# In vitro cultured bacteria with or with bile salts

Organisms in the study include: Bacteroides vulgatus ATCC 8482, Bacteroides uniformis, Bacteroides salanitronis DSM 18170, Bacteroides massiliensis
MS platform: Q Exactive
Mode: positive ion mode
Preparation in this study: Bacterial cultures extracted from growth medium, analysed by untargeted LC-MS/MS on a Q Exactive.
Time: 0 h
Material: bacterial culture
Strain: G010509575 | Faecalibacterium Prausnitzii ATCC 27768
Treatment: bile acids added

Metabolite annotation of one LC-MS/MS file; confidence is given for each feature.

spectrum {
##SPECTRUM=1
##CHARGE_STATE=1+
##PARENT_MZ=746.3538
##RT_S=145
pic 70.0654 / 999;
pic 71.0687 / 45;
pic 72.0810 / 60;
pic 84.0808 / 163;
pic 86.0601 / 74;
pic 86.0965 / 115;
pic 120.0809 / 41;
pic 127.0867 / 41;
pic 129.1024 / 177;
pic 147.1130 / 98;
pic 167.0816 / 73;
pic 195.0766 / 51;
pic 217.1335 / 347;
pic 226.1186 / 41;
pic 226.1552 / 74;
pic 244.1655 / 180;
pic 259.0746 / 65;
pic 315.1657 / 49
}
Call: Composition C35H52N7O9S+; not identified further.
Peak assignments: m/z 70.0654 C4H8N+; m/z 72.0810 C4H10N+; m/z 84.0808 C5H10N+; m/z 86.0601 C4H8NO+; m/z 86.0965 C5H12N+; m/z 120.0809 C8H10N+; m/z 127.0867 C6H11N2O+; m/z 129.1024 C6H13N2O+; m/z 147.1130 C6H15N2O2+; m/z 167.0816 C8H11N2O2+; m/z 195.0766 C9H11N2O3+; m/z 217.1335 C13H17N2O+; m/z 226.1186 C10H16N3O3+; m/z 226.1552 C11H20N3O2+; m/z 244.1655 C11H22N3O3+; m/z 259.0746 C10H15N2O4S+

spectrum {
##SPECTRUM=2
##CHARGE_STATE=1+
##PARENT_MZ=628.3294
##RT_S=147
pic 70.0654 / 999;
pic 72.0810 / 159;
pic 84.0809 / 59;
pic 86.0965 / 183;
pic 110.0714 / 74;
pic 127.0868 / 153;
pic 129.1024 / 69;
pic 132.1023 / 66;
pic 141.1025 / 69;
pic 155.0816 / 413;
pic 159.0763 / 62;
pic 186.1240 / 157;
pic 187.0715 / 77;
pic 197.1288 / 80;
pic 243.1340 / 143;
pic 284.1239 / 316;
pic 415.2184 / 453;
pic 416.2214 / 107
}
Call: C27H46N7O10+; most likely C27H45N7O10 as [M+H]+. No structure assigned.
Peak assignments: m/z 70.0654 C4H8N+; m/z 72.0810 C4H10N+; m/z 84.0809 C5H10N+; m/z 86.0965 C5H12N+; m/z 110.0714 C5H8N3+; m/z 127.0868 C6H11N2O+; m/z 129.1024 C6H13N2O+; m/z 132.1023 C6H14NO2+; m/z 141.1025 C7H13N2O+; m/z 155.0816 C7H11N2O2+; m/z 159.0763 C6H11N2O3+; m/z 186.1240 C8H16N3O2+; m/z 187.0715 C7H11N2O4+; m/z 197.1288 C10H17N2O2+; m/z 243.1340 C11H19N2O4+; m/z 284.1239 C12H18N3O5+; m/z 415.2184 C18H31N4O7+

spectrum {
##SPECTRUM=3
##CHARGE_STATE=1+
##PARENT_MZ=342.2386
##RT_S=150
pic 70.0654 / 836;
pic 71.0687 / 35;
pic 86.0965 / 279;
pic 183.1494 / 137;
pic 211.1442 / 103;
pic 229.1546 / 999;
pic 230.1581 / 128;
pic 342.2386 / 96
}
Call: [M+H]+, C17H31N3O4, CC(CC)C(N)C(=O)N1CCCC1C(=O)NC(C(=O)O)C(C)CC, diprotin A [level 2] Stereochemistry is not determined.
Peak assignments: m/z 70.0654 C4H8N+; m/z 86.0965 C5H12N+; m/z 183.1494 C10H19N2O+; m/z 211.1442 C11H19N2O2+; m/z 229.1546 C11H21N2O3+; m/z 342.2386 C17H32N3O4+ (precursor)

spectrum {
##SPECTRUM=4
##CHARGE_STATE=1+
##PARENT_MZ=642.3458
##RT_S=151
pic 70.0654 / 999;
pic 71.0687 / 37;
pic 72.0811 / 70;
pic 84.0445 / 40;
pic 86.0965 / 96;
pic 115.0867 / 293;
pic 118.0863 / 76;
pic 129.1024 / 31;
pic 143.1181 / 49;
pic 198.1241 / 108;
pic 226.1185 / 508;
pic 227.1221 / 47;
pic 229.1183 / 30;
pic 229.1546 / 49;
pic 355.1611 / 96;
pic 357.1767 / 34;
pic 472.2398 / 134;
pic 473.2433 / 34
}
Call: C28H48N7O10+; most likely C28H47N7O10 as [M+H]+. No structure assigned.
Peak assignments: m/z 70.0654 C4H8N+; m/z 72.0811 C4H10N+; m/z 86.0965 C5H12N+; m/z 115.0867 C5H11N2O+; m/z 118.0863 C5H12NO2+; m/z 143.1181 C7H15N2O+; m/z 198.1241 C9H16N3O2+; m/z 226.1185 C10H16N3O3+; m/z 229.1546 C11H21N2O3+; m/z 472.2398 C20H34N5O8+

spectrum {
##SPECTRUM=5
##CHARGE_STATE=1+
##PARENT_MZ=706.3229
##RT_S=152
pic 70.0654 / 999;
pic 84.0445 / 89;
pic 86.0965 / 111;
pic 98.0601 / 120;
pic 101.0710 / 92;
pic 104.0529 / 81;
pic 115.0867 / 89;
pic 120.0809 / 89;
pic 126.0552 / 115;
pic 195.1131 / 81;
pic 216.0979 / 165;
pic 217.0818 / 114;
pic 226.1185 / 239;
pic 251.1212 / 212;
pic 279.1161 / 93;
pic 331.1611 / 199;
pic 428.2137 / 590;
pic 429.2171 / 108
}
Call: C32H48N7O9S+; most likely C32H47N7O9S as [M+H]+. No structure assigned.
Structure candidates for C32H47N7O9S [M+H]+, most likely first: 0.18 CSCCC(N)C(=O)NC(Cc1ccccc1)C(=O)N1CCCC1C(=O)N1CCCC1C(=O)NC(CCC(N)=O)C(=O)NC(CO)C(=O)O (in silico); 0.82 none of these
Peak assignments: m/z 70.0654 C4H8N+; m/z 84.0445 C4H6NO+; m/z 86.0965 C5H12N+; m/z 98.0601 C5H8NO+; m/z 101.0710 C4H9N2O+; m/z 104.0529 C4H10NS+; m/z 115.0867 C5H11N2O+; m/z 120.0809 C8H10N+; m/z 126.0552 C6H8NO2+; m/z 195.1131 C10H15N2O2+; m/z 216.0979 C8H14N3O4+; m/z 217.0818 C8H13N2O5+; m/z 226.1185 C10H16N3O3+; m/z 251.1212 C13H19N2OS+; m/z 331.1611 C13H23N4O6+; m/z 428.2137 C18H30N5O7+

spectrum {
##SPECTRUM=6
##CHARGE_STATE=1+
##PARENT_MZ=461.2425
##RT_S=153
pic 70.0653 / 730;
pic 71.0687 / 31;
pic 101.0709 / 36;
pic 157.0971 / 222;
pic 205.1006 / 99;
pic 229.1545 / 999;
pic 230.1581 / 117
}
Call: Composition C20H37N4O6S+; not identified further.
Peak assignments: m/z 70.0653 C4H8N+; m/z 157.0971 C7H13N2O2+; m/z 229.1545 C11H21N2O3+

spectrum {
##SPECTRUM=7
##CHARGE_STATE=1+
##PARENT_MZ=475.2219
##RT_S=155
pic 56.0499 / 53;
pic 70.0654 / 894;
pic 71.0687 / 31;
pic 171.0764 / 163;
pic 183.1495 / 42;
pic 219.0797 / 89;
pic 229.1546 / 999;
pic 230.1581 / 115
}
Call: Composition C20H35N4O7S+; not identified further.
Peak assignments: m/z 56.0499 C3H6N+; m/z 70.0654 C4H8N+; m/z 171.0764 C7H11N2O3+; m/z 183.1495 C10H19N2O+; m/z 229.1546 C11H21N2O3+

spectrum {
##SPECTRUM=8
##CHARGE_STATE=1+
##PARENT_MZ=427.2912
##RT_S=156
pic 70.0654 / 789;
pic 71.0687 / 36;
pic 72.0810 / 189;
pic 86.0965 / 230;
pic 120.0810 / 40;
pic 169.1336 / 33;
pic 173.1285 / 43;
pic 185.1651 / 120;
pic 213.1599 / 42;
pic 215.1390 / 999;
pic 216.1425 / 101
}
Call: C21H39N4O5+; most likely C21H38N4O5 as [M+H]+. No structure assigned.
Structure candidates for C21H38N4O5 [M+H]+, most likely first: 0.15 CC(C)CC(NC(=O)C(N)C(C)C)C(=O)N1CCCC1C(=O)NC(C(=O)O)C(C)C; 0.07 CCC(C)C(NC(=O)C(N)C(C)C)C(=O)N1CCCC1C(=O)NC(C(=O)O)C(C)C (in silico); 0.78 none of these
Peak assignments: m/z 70.0654 C4H8N+; m/z 72.0810 C4H10N+; m/z 86.0965 C5H12N+; m/z 120.0810 C8H10N+; m/z 173.1285 C8H17N2O2+; m/z 185.1651 C10H21N2O+; m/z 213.1599 C11H21N2O2+; m/z 215.1390 C10H19N2O3+

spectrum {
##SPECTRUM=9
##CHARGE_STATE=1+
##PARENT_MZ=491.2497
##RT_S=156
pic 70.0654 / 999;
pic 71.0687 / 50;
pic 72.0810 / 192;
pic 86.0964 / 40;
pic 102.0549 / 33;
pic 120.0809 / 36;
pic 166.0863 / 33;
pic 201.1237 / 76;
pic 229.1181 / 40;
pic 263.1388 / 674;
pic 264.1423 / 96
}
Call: Composition C24H35N4O7+; not identified further.
Peak assignments: m/z 70.0654 C4H8N+; m/z 72.0810 C4H10N+; m/z 86.0964 C5H12N+; m/z 201.1237 C9H17N2O3+; m/z 229.1181 C10H17N2O4+; m/z 263.1388 C14H19N2O3+

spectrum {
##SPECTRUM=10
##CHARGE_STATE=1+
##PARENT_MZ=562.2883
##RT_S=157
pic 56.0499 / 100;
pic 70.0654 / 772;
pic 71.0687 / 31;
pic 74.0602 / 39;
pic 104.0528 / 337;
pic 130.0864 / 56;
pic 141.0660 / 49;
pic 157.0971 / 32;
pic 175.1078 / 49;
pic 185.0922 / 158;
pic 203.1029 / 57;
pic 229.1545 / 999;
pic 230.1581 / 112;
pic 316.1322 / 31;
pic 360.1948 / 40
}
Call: C24H44N5O8S+; most likely C24H43N5O8S as [M+H]+. No structure assigned.
Structure candidates for C24H43N5O8S [M+H]+, most likely first: 0.07 CSCCC(NC(=O)C(NC(=O)C(N)C(C)O)C(C)O)C(=O)N1CCCC1C(=O)NC(CC(C)C)C(=O)O (in silico); 0.05 CCC(C)C(NC(=O)C1CCCN1C(=O)C(CCSC)NC(=O)C(NC(=O)C(N)C(C)O)C(C)O)C(=O)O (in silico); 0.88 none of these
Peak assignments: m/z 56.0499 C3H6N+; m/z 70.0654 C4H8N+; m/z 104.0528 C4H10NS+; m/z 130.0864 C6H12NO2+; m/z 141.0660 C6H9N2O2+; m/z 175.1078 C7H15N2O3+; m/z 185.0922 C8H13N2O3+; m/z 203.1029 C8H15N2O4+; m/z 229.1545 C11H21N2O3+; m/z 360.1948 C16H30N3O4S+

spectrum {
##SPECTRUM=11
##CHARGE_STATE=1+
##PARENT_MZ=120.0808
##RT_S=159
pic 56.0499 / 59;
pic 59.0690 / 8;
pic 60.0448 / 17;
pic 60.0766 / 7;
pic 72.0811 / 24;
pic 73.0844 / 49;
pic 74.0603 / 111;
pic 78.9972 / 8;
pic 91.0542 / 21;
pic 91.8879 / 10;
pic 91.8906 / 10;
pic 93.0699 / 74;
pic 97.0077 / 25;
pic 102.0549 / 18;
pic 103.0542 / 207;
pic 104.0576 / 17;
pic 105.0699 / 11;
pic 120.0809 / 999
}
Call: Composition C8H10N+; not identified further. Possibly formed in the source.
Peak assignments: m/z 56.0499 C3H6N+ (loss of C5H4); m/z 91.0542 C7H7+ (loss of CH3N); m/z 93.0699 C7H9+ (loss of HCN); m/z 103.0542 C8H7+ (loss of NH3); m/z 120.0809 C8H10N+ (precursor)

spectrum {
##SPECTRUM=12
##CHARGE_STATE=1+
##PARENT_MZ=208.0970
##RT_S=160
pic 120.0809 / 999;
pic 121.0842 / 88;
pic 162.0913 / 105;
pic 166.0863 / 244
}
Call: [M+H]+ of N-acetylphenylalanine (C11H13NO3); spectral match. C(=O)(O)C(Cc1ccccc1)NC(C)=O A positional isomer or stereoisomer could give the same spectrum.
Peak assignments: m/z 120.0809 C8H10N+ phenylalanine immonium; m/z 162.0913 C10H12NO+ (loss of CH2O2); m/z 166.0863 C9H12NO2+ (loss of C2H2O)

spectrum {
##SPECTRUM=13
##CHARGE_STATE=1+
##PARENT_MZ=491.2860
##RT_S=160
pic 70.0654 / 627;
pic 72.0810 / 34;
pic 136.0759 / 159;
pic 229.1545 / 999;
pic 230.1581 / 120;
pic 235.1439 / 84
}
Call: Composition C25H39N4O6+; not identified further.
Peak assignments: m/z 70.0654 C4H8N+; m/z 136.0759 C8H10NO+; m/z 229.1545 C11H21N2O3+; m/z 235.1439 C13H19N2O2+

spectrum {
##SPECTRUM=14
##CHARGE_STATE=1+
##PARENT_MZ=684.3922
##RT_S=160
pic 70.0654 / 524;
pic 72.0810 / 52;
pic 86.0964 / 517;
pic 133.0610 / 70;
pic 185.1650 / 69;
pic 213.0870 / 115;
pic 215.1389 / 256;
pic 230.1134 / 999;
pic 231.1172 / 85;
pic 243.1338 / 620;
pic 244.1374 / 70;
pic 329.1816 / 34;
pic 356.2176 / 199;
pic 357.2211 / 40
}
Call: Composition C31H54N7O10+; not identified further. Likely class: Carboxylic acids and derivatives.
Peak assignments: m/z 70.0654 C4H8N+; m/z 72.0810 C4H10N+; m/z 86.0964 C5H12N+; m/z 133.0610 C4H9N2O3+; m/z 185.1650 C10H21N2O+; m/z 213.0870 C9H13N2O4+; m/z 215.1389 C10H19N2O3+; m/z 230.1134 C9H16N3O4+; m/z 243.1338 C11H19N2O4+; m/z 356.2176 C17H30N3O5+

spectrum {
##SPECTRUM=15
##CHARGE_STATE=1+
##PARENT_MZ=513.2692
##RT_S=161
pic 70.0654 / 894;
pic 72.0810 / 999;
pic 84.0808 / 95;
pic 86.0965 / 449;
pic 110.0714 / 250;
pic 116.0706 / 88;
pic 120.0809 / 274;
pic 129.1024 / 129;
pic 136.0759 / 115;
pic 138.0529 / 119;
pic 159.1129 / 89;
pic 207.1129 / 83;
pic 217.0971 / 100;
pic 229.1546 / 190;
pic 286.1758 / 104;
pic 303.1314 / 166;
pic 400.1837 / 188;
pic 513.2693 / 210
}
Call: C25H38N4NaO6+; most likely C25H38N4O6 as [M+Na]+. No structure assigned. Another ion of the same compound would help confirm this.
Peak assignments: m/z 70.0654 C4H8N+; m/z 72.0810 C4H10N+; m/z 84.0808 C5H10N+; m/z 86.0965 C5H12N+; m/z 110.0714 C5H8N3+; m/z 116.0706 C5H10NO2+; m/z 120.0809 C8H10N+; m/z 129.1024 C6H13N2O+; m/z 136.0759 C8H10NO+; m/z 138.0529 C5H9NNaO2+; m/z 159.1129 C7H15N2O2+; m/z 207.1129 C11H15N2O2+; m/z 217.0971 C12H13N2O2+; m/z 229.1546 C11H21N2O3+; m/z 286.1758 C13H24N3O4+; m/z 303.1314 C14H20N2NaO4+; m/z 400.1837 C19H27N3NaO5+; m/z 513.2693 C25H38N4NaO6+ (precursor)

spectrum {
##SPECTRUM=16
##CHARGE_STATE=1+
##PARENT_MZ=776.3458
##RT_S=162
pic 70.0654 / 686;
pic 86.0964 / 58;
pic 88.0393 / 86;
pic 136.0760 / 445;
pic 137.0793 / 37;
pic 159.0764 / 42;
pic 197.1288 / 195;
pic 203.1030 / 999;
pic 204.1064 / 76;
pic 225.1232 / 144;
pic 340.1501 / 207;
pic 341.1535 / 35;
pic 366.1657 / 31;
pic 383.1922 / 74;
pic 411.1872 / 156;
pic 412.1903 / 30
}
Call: C35H50N7O13+; most likely C35H49N7O13 as [M+H]+. No structure assigned.
Structure candidates for C35H49N7O13 [M+H]+, most likely first: 0.13 CC(C)CC(NC(=O)C1CCC(=O)N1)C(=O)NC(CC(=O)O)C(=O)NC(C)C(=O)NC(Cc1ccc(O)cc1)C(=O)N1CCCC1C(=O)NC(CO)C(=O)O (in silico); 0.05 CCC(C)C(NC(=O)C1CCC(=O)N1)C(=O)NC(CC(=O)O)C(=O)NC(C)C(=O)NC(Cc1ccc(O)cc1)C(=O)N1CCCC1C(=O)NC(CO)C(=O)O (in silico); 0.82 none of these
Peak assignments: m/z 70.0654 C4H8N+; m/z 86.0964 C5H12N+; m/z 88.0393 C3H6NO2+; m/z 136.0760 C8H10NO+; m/z 159.0764 C6H11N2O3+; m/z 197.1288 C10H17N2O2+; m/z 203.1030 C8H15N2O4+; m/z 225.1232 C11H17N2O3+; m/z 340.1501 C15H22N3O6+

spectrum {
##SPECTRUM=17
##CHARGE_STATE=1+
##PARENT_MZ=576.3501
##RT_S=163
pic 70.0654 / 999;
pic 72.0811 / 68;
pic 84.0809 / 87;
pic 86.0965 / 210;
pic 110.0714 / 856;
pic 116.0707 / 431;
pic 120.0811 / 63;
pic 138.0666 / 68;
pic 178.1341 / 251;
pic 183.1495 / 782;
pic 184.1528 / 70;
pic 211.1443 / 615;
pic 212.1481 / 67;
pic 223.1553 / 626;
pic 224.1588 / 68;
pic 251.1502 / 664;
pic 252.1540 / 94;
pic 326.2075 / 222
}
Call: C28H46N7O6+; most likely C28H45N7O6 as [M+H]+. No structure assigned.
Structure candidates for C28H45N7O6 [M+H]+, most likely first: 0.30 CC(C)CC(NC(=O)C1CCCN1C(=O)C(CC(C)C)NC(=O)C(N)Cc1cnc[nH]1)C(=O)N1CCCC1C(=O)O; 0.04 CC(C)CC(N)C(=O)NC(Cc1cnc[nH]1)C(=O)N1CCCC1C(=O)NC(CC(C)C)C(=O)N1CCCC1C(=O)O (in silico); 0.66 none of these
Peak assignments: m/z 70.0654 C4H8N+; m/z 72.0811 C4H10N+; m/z 84.0809 C5H10N+; m/z 86.0965 C5H12N+; m/z 110.0714 C5H8N3+; m/z 116.0707 C5H10NO2+; m/z 120.0811 C8H10N+; m/z 138.0666 C6H8N3O+; m/z 178.1341 C10H16N3+; m/z 183.1495 C10H19N2O+; m/z 211.1443 C11H19N2O2+; m/z 223.1553 C11H19N4O+; m/z 251.1502 C12H19N4O2+; m/z 326.2075 C16H28N3O4+

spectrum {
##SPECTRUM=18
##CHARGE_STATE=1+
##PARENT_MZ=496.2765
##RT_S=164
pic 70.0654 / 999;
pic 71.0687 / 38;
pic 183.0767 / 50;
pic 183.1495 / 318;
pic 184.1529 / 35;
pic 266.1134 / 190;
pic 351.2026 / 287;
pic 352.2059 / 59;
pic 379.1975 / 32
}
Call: C23H38N5O7+; most likely C23H37N5O7 as [M+H]+. No structure assigned.
Structure candidates for C23H37N5O7 [M+H]+, most likely first: 0.08 CCC(C)C(NC(=O)C1CCCN1C(=O)CNC(=O)C1CCC(=O)N1)C(=O)NC(C(=O)O)C(C)C (in silico); 0.06 CC(C)CC(NC(=O)C1CCCN1C(=O)CNC(=O)C1CCC(=O)N1)C(=O)NC(C(=O)O)C(C)C (in silico); 0.86 none of these
Peak assignments: m/z 70.0654 C4H8N+; m/z 183.0767 C8H11N2O3+; m/z 183.1495 C10H19N2O+; m/z 266.1134 C12H16N3O4+; m/z 351.2026 C17H27N4O4+

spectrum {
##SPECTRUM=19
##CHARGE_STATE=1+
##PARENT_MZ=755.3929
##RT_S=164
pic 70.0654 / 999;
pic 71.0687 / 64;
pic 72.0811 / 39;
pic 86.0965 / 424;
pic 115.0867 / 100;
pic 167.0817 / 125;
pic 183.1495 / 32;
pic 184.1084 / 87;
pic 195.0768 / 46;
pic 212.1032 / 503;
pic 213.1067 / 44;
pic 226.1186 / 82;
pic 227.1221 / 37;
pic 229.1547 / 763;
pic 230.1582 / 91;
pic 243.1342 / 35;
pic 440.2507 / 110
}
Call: C33H55N8O12+; most likely C33H54N8O12 as [M+H]+. No structure assigned.
Structure candidates for C33H54N8O12 [M+H]+, most likely first: 0.10 CCC(C)C(NC(=O)C1CCCN1C(=O)C(CC(N)=O)NC(=O)C1CCCN1C(=O)C(NC(=O)C(CC(=O)O)NC(=O)C(N)CO)C(C)CC)C(=O)O (in silico); 0.90 none of these
Peak assignments: m/z 70.0654 C4H8N+; m/z 86.0965 C5H12N+; m/z 115.0867 C5H11N2O+; m/z 167.0817 C8H11N2O2+; m/z 184.1084 C8H14N3O2+; m/z 195.0768 C9H11N2O3+; m/z 212.1032 C9H14N3O3+; m/z 226.1186 C10H16N3O3+; m/z 229.1547 C11H21N2O3+

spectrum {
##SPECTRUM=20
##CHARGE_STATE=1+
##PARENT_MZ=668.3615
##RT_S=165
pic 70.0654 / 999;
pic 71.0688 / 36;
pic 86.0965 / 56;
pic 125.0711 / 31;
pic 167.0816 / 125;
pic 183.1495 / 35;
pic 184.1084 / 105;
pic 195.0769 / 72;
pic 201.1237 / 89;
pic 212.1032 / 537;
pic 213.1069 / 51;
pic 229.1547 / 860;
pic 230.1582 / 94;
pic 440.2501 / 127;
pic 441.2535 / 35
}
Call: C30H50N7O10+; most likely C30H49N7O10 as [M+H]+. No structure assigned.
Peak assignments: m/z 70.0654 C4H8N+; m/z 86.0965 C5H12N+; m/z 167.0816 C8H11N2O2+; m/z 184.1084 C8H14N3O2+; m/z 195.0769 C9H11N2O3+; m/z 201.1237 C9H17N2O3+; m/z 212.1032 C9H14N3O3+; m/z 229.1547 C11H21N2O3+

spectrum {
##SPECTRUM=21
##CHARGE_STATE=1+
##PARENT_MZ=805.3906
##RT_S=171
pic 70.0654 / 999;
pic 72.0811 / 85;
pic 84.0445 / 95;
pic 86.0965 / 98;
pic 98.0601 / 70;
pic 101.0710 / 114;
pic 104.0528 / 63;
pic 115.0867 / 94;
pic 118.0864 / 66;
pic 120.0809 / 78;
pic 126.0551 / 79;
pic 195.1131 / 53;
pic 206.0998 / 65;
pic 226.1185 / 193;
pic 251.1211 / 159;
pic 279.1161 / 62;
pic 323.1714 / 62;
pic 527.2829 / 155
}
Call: C37H57N8O10S+; most likely C37H56N8O10S as [M+H]+. No structure assigned.
Structure candidates for C37H56N8O10S [M+H]+, most likely first: 0.19 CSCCC(N)C(=O)NC(Cc1ccccc1)C(=O)N1CCCC1C(=O)N1CCCC1C(=O)NC(CCC(N)=O)C(=O)NC(CO)C(=O)NC(C(=O)O)C(C)C (in silico); 0.81 none of these
Peak assignments: m/z 70.0654 C4H8N+; m/z 72.0811 C4H10N+; m/z 84.0445 C4H6NO+; m/z 86.0965 C5H12N+; m/z 98.0601 C5H8NO+; m/z 101.0710 C4H9N2O+; m/z 104.0528 C4H10NS+; m/z 115.0867 C5H11N2O+; m/z 118.0864 C5H12NO2+; m/z 120.0809 C8H10N+; m/z 126.0551 C6H8NO2+; m/z 226.1185 C10H16N3O3+

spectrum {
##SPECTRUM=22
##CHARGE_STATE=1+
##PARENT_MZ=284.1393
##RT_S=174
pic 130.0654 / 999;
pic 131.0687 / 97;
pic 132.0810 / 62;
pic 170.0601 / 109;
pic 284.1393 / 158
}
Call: [M+H]+, C16H17N3O2, O=C1NC(Cc2c[nH]c3ccccc23)C(=O)N2CCCC12, cyclo(L-Trp-L-Pro) [level 2].
Peak assignments: m/z 130.0654 C9H8N+ indolylmethyl (quinolinium); m/z 132.0810 C9H10N+ (*Cc1c[nH]c2ccccc12); m/z 170.0601 C11H8NO+; m/z 284.1393 C16H18N3O2+ (precursor)

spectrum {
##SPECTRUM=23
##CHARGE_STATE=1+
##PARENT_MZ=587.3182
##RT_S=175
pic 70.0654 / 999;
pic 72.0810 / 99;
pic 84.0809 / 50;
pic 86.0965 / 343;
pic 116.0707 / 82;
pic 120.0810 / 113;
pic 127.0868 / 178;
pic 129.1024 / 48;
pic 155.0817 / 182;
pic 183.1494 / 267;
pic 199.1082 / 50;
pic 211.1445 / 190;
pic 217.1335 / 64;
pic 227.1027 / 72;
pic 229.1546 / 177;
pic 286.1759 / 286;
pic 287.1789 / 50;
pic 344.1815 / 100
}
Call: C29H43N6O7+; most likely C29H42N6O7 as [M+H]+. No structure assigned.
Structure candidates for C29H42N6O7 [M+H]+, most likely first: 0.18 CC(C)CC(NC(=O)C1CCCN1C(=O)C(Cc1ccccc1)NC(=O)C1CCCN1C(=O)CN)C(=O)NCC(=O)O (in silico); 0.82 none of these
Peak assignments: m/z 70.0654 C4H8N+; m/z 72.0810 C4H10N+; m/z 84.0809 C5H10N+; m/z 86.0965 C5H12N+; m/z 116.0707 C5H10NO2+; m/z 120.0810 C8H10N+; m/z 127.0868 C6H11N2O+; m/z 129.1024 C6H13N2O+; m/z 155.0817 C7H11N2O2+; m/z 183.1494 C10H19N2O+; m/z 199.1082 C9H15N2O3+; m/z 211.1445 C11H19N2O2+; m/z 217.1335 C13H17N2O+; m/z 227.1027 C10H15N2O4+; m/z 229.1546 C11H21N2O3+; m/z 286.1759 C13H24N3O4+; m/z 344.1815 C15H26N3O6+

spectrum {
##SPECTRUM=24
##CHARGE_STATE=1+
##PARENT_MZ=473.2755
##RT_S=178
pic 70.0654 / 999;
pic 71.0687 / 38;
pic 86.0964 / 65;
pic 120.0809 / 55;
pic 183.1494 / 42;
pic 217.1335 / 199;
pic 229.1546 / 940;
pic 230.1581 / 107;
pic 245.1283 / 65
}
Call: Composition C25H37N4O5+; not identified further. Likely class: Polypeptides.
Peak assignments: m/z 70.0654 C4H8N+; m/z 86.0964 C5H12N+; m/z 120.0809 C8H10N+; m/z 183.1494 C10H19N2O+; m/z 217.1335 C13H17N2O+; m/z 229.1546 C11H21N2O3+; m/z 245.1283 C14H17N2O2+

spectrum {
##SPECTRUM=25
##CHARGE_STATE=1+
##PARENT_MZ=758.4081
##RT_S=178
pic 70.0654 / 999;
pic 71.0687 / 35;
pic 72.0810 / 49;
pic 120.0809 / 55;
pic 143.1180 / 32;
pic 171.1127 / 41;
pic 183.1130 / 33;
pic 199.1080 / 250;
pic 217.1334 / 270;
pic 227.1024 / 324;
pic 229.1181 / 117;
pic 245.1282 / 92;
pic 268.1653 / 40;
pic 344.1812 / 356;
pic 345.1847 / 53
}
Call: Composition C37H56N7O10+; not identified further.
Peak assignments: m/z 70.0654 C4H8N+; m/z 72.0810 C4H10N+; m/z 120.0809 C8H10N+; m/z 171.1127 C8H15N2O2+; m/z 199.1080 C9H15N2O3+; m/z 217.1334 C13H17N2O+; m/z 227.1024 C10H15N2O4+; m/z 229.1181 C10H17N2O4+; m/z 245.1282 C14H17N2O2+; m/z 268.1653 C13H22N3O3+; m/z 344.1812 C15H26N3O6+

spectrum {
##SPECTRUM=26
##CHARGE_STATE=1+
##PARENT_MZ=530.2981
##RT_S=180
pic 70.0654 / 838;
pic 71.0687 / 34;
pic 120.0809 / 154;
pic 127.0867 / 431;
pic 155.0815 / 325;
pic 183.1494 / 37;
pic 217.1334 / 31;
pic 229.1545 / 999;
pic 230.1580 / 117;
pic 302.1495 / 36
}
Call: C27H40N5O6+; most likely C27H39N5O6 as [M+H]+. No structure assigned.
Structure candidates for C27H39N5O6 [M+H]+, most likely first: 0.49 CCC(C)C(NC(=O)C1CCCN1C(=O)C(Cc1ccccc1)NC(=O)C1CCCN1C(=O)CN)C(=O)O; 0.21 CC(C)CC(NC(=O)C1CCCN1C(=O)C(Cc1ccccc1)NC(=O)C1CCCN1C(=O)CN)C(=O)O; 0.30 none of these
Peak assignments: m/z 70.0654 C4H8N+; m/z 120.0809 C8H10N+; m/z 127.0867 C6H11N2O+; m/z 155.0815 C7H11N2O2+; m/z 229.1545 C11H21N2O3+

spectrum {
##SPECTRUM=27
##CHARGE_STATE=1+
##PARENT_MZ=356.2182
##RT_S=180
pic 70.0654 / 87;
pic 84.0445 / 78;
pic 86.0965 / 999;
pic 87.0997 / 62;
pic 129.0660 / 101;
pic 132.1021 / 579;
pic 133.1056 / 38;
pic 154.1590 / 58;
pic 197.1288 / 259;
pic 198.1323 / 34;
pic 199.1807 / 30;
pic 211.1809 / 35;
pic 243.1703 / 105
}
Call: Composition C17H30N3O5+; not identified further.
Peak assignments: m/z 70.0654 C4H8N+; m/z 84.0445 C4H6NO+; m/z 86.0965 C5H12N+; m/z 129.0660 C5H9N2O2+; m/z 132.1021 C6H14NO2+; m/z 154.1590 C10H20N+; m/z 197.1288 C10H17N2O2+; m/z 243.1703 C12H23N2O3+

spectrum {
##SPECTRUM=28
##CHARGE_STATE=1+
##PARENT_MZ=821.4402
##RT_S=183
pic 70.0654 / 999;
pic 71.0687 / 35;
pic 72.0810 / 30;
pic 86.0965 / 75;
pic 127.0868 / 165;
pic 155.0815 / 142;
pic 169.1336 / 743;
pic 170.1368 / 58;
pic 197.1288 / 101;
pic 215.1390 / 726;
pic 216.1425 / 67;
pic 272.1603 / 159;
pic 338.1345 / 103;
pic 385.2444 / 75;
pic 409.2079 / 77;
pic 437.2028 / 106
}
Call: C38H61N8O12+; most likely C38H60N8O12 as [M+H]+. No structure assigned.
Structure candidates for C38H60N8O12 [M+H]+, most likely first: 0.19 CC(C)CC(NC(=O)C(NC(=O)C1CCCN1C(=O)C(CCC(=O)O)NC(=O)C1CCC(=O)N1)C(C)C)C(=O)NCC(=O)N1CCCC1C(=O)NC(C(=O)O)C(C)C (in silico); 0.81 none of these
Peak assignments: m/z 70.0654 C4H8N+; m/z 86.0965 C5H12N+; m/z 127.0868 C6H11N2O+; m/z 155.0815 C7H11N2O2+; m/z 169.1336 C9H17N2O+; m/z 197.1288 C10H17N2O2+; m/z 215.1390 C10H19N2O3+; m/z 272.1603 C12H22N3O4+; m/z 338.1345 C15H20N3O6+

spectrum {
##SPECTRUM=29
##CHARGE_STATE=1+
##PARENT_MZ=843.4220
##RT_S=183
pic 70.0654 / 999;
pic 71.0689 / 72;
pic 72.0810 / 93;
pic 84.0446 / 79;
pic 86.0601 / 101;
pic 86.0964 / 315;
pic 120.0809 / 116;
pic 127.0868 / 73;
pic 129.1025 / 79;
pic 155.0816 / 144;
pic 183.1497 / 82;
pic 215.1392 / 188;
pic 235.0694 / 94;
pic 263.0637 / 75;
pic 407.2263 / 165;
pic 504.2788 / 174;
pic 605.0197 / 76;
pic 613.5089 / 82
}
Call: C38H60N8NaO12+; most likely C38H60N8O12 as [M+Na]+. No structure assigned. Another ion of the same compound would help confirm this.
Peak assignments: m/z 70.0654 C4H8N+; m/z 72.0810 C4H10N+; m/z 84.0446 C4H6NO+; m/z 86.0601 C4H8NO+; m/z 86.0964 C5H12N+; m/z 120.0809 C8H10N+; m/z 127.0868 C6H11N2O+; m/z 129.1025 C6H13N2O+; m/z 155.0816 C7H11N2O2+; m/z 183.1497 C10H19N2O+; m/z 215.1392 C10H19N2O3+
